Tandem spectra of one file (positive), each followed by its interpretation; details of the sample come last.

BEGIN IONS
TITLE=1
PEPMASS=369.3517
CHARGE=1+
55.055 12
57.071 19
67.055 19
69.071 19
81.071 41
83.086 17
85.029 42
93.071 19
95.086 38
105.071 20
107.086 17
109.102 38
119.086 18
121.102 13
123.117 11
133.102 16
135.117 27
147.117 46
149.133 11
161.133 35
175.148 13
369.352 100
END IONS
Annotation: Ion formula C27H45+; adduct and structure open. Eluted at 183 s.
Structure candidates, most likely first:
Cholestan-3-One, CC(C)CCCC(C)C1CCC2C3CCC4CC(=O)CCC4(C)C3CCC12C as [M+H-H2O]+ (18%)
5-beta-cholestan-3-beta,6-beta-diol, CC(C)CCCC(C)C1CCC2C3CC(O)C4CC(O)CCC4(C)C3CCC12C as [M+H-2H2O]+ (7%)
5beta-cholestane-3alpha,7alpha-diol, CC(C)CCCC(C)C1CCC2C3C(O)CC4CC(O)CCC4(C)C3CCC12C as [M+H-2H2O]+ (6%)
5alpha-Hydroxycholesterol, CC(C)CCCC(C)C1CCC2C3CCC4(O)CC(O)CCC4(C)C3CCC12C as [M+H-2H2O]+ (6%)
CC(C)CCCC(C)C1CCC2C3CCC4CC(O)CC(O)C4(C)C3CCC12C as [M+H-2H2O]+ (5%)
none of these (58%)
Peak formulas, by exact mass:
55.055: C4H7+
57.071: C4H9+
67.055: C5H7+
69.071: C5H9+
81.071: C6H9+
83.086: C6H11+
93.071: C7H9+
95.086: C7H11+
105.071: C8H9+
107.086: C8H11+
109.102: C8H13+
119.086: C9H11+
121.102: C9H13+
123.117: C9H15+
133.102: C10H13+
135.117: C10H15+
147.117: C11H15+
149.133: C11H17+
161.133: C12H17+
175.148: C13H19+
369.352: precursor

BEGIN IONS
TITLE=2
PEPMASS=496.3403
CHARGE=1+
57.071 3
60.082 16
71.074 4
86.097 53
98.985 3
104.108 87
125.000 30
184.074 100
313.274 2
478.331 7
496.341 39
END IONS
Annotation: Level 3: LPC 16:0 | C24H50NO7P | [M+H]+. The spectrum gives chain length, not branching or attachment site. Eluted at 184 s.
Peak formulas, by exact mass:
60.082: C3H10N+
86.097: C5H12N+
104.108: C5H14NO+
125.000: C2H6O4P+
184.074: C5H15NO4P+
478.331: C24H49NO6P+ loss of H2O
496.341: precursor

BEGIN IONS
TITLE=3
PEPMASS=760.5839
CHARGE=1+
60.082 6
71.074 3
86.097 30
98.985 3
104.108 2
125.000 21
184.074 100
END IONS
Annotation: PC 34:1, C42H82NO8P, [M+H]+; phosphatidylcholine by its class-specific fragments. Eluted at 189 s.
Peak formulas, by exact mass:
60.082: C3H10N+
86.097: C5H12N+
125.000: C2H6O4P+
184.074: C5H15NO4P+

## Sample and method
Organism or sample type: Mus musculus
Acquired on: Q Exactive Plus
Extract: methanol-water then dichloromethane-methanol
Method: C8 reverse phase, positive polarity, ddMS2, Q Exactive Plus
Latitude and longitude as deposited: 35.19 N, 97.44 W
Treatment: influenza A virus infection
Material: plasma
Health: influenza
Title: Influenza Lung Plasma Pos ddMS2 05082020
